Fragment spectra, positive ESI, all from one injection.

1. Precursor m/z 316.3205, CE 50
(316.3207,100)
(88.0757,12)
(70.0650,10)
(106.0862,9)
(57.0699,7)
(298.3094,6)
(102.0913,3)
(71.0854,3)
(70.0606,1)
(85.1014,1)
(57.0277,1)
Composition C19H42NO2+; not identified further. Elutes at 1.4 min.
Annotated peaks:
- m/z 316.3207 precursor
- m/z 298.3094 C19H40NO+
- m/z 85.1014 C6H13+
- m/z 71.0854 C5H11+
- m/z 57.0699 C4H9+

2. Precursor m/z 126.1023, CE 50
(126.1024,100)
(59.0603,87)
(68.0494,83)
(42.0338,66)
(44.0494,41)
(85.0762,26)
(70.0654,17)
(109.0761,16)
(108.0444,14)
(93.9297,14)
Ion C6H12N3+, likely [M+H]+ of C6H11N3; structure open. Elutes at 1.5 min.
Annotated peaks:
- m/z 126.1024 precursor
- m/z 109.0761 C6H9N2+
- m/z 85.0762 C4H9N2+
- m/z 70.0654 C4H8N+
- m/z 68.0494 C4H6N+
- m/z 59.0603 C2H7N2+
- m/z 44.0494 C2H6N+
- m/z 42.0338 C2H4N+

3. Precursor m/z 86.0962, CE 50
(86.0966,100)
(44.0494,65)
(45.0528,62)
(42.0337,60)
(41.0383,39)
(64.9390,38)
Composition C5H12N+; not identified further. May be an in-source fragment. Elutes at 2.1 min.
Annotated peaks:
- m/z 86.0966 precursor
- m/z 44.0494 C2H6N+
- m/z 42.0337 C2H4N+
- m/z 41.0383 C3H5+

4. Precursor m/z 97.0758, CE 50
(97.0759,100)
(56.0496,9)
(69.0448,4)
Composition C5H9N2+; not identified further. Elutes at 2.1 min.
Annotated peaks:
- m/z 97.0759 precursor
- m/z 69.0448 C3H5N2+
- m/z 56.0496 C3H6N+

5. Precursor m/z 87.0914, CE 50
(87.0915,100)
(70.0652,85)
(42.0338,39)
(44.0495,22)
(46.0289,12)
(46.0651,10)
Ion C4H11N2+, likely [M+H]+ of C4H10N2; structure open. Elutes at 1.5 min.
Annotated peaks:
- m/z 87.0915 precursor
- m/z 70.0652 C4H8N+
- m/z 46.0651 C2H8N+
- m/z 44.0495 C2H6N+
- m/z 42.0338 C2H4N+
Structure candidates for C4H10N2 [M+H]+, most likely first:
- N'-ethylethene-1,2-diamine, CCNC=CN 0.08
- Piperazine, C1CNCCN1 0.08
- N'-ethylethanimidamide, CCN=C(C)N 0.04
- not listed 0.80

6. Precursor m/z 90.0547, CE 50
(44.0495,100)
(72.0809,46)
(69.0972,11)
Ion C3H8NO2+, likely [M+H]+ of C3H7NO2; structure open. Elutes at 1.8 min.
Annotated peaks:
- m/z 44.0495 C2H6N+
Structure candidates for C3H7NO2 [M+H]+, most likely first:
- Alanine, CC(N)C(=O)O 0.22
- Sarcosine, CNCC(=O)O 0.09
- not listed 0.69

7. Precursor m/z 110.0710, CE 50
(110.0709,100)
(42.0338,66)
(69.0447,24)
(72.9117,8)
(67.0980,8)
Composition C5H8N3+; not identified further. Elutes at 1.5 min.
Annotated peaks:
- m/z 110.0709 precursor
- m/z 69.0447 C3H5N2+
- m/z 42.0338 C2H4N+

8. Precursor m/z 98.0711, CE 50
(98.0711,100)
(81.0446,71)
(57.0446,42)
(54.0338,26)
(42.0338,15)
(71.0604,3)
Composition C4H8N3+; not identified further. Elutes at 1.4 min.
Annotated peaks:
- m/z 98.0711 precursor
- m/z 81.0446 C4H5N2+
- m/z 71.0604 C3H7N2+
- m/z 57.0446 C2H5N2+
- m/z 54.0338 C3H4N+
- m/z 42.0338 C2H4N+

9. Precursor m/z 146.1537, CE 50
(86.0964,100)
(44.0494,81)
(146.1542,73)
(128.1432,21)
Ion C8H20NO+, likely [M+H]+ of C8H19NO; structure open. Likely class: Organonitrogen compounds. Elutes at 1.7 min.
Annotated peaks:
- m/z 146.1542 precursor
- m/z 128.1432 C8H18N+
- m/z 86.0964 C5H12N+
- m/z 44.0494 C2H6N+
Structure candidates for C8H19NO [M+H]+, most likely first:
- N,N-dibutylhydroxylamine, CCCCN(O)CCCC 0.07
- 4-(butylamino)butan-2-ol, CCCCNCCC(C)O 0.06
- not listed 0.87

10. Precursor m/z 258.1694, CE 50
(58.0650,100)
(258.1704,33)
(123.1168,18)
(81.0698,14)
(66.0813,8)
Ion C13H24NO4+, likely [M+H]+ of C13H23NO4; structure open. Elutes at 2.0 min.
Annotated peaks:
- m/z 258.1704 precursor
- m/z 123.1168 C9H15+
- m/z 81.0698 C6H9+
- m/z 58.0650 C3H8N+
Structure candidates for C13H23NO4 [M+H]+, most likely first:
- 4-oxo-4-(2,2,6,6-tetramethylpiperidin-4-yl)oxybutanoic acid, CC1(C)CC(OC(=O)CCC(=O)O)CC(C)(C)N1 0.39
- COC(=O)CC(=O)OC1CC(C)(C)NC(C)(C)C1 0.07
- not listed 0.54

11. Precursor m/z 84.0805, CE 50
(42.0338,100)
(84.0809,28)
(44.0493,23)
Composition C5H10N+; not identified further. May be an in-source fragment. Elutes at 1.4 min.
Annotated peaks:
- m/z 84.0809 precursor
- m/z 44.0493 C2H6N+
- m/z 42.0338 C2H4N+

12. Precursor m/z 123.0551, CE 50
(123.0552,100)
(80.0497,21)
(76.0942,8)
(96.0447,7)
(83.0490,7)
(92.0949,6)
Ion C6H7N2O+, likely [M+H]+ of C6H6N2O; structure open. Elutes at 1.6 min.
Annotated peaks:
- m/z 123.0552 precursor
- m/z 96.0447 C5H6NO+
- m/z 83.0490 C5H7O+
- m/z 80.0497 C5H6N+
Structure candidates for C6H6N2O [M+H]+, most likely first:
- Nicotinamide, NC(=O)c1cccnc1 0.30
- Isonicotinamide, NC(=O)c1ccncc1 0.24
- not listed 0.46

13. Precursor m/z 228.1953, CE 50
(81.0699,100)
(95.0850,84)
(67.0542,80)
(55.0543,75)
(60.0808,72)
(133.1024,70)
Composition C13H26NO2+; not identified further. Elutes at 1.7 min.
Annotated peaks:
- m/z 95.0850 C7H11+
- m/z 81.0699 C6H9+
- m/z 67.0542 C5H7+
- m/z 60.0808 C3H10N+
- m/z 55.0543 C4H7+

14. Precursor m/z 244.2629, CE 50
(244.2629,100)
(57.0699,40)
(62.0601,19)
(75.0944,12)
Composition C15H34NO+; not identified further. Elutes at 1.4 min.
Annotated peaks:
- m/z 244.2629 precursor
- m/z 62.0601 C2H8NO+
- m/z 57.0699 C4H9+
Structure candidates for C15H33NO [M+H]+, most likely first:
- laurixamine, CCCCCCCCCCCCOCCCN 0.25
- 2-(11-methyldodecoxy)ethanamine, CC(C)CCCCCCCCCCOCCN 0.04
- not listed 0.71

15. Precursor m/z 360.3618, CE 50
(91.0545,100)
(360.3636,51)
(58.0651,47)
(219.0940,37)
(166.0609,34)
Composition C25H46N+; not identified further. Elutes at 1.9 min.
Annotated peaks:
- m/z 360.3636 precursor
- m/z 91.0545 C7H7+
- m/z 58.0651 C3H8N+

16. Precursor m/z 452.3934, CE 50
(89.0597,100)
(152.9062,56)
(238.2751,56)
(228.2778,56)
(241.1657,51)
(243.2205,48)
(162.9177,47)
Not annotated. Elutes at 1.5 min.

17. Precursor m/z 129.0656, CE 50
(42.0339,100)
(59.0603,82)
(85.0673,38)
Composition C5H9N2O2+; not identified further. Elutes at 1.5 min.
Annotated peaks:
- m/z 59.0603 C2H7N2+
- m/z 42.0339 C2H4N+

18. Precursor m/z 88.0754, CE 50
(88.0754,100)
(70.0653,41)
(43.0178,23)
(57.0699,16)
Composition C4H10NO+; not identified further. Elutes at 1.8 min.
Annotated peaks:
- m/z 88.0754 precursor
- m/z 70.0653 C4H8N+
- m/z 43.0178 C2H3O+

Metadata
MS platform: Thermo Orbitrap Exploris 240
Run type: blank
Project: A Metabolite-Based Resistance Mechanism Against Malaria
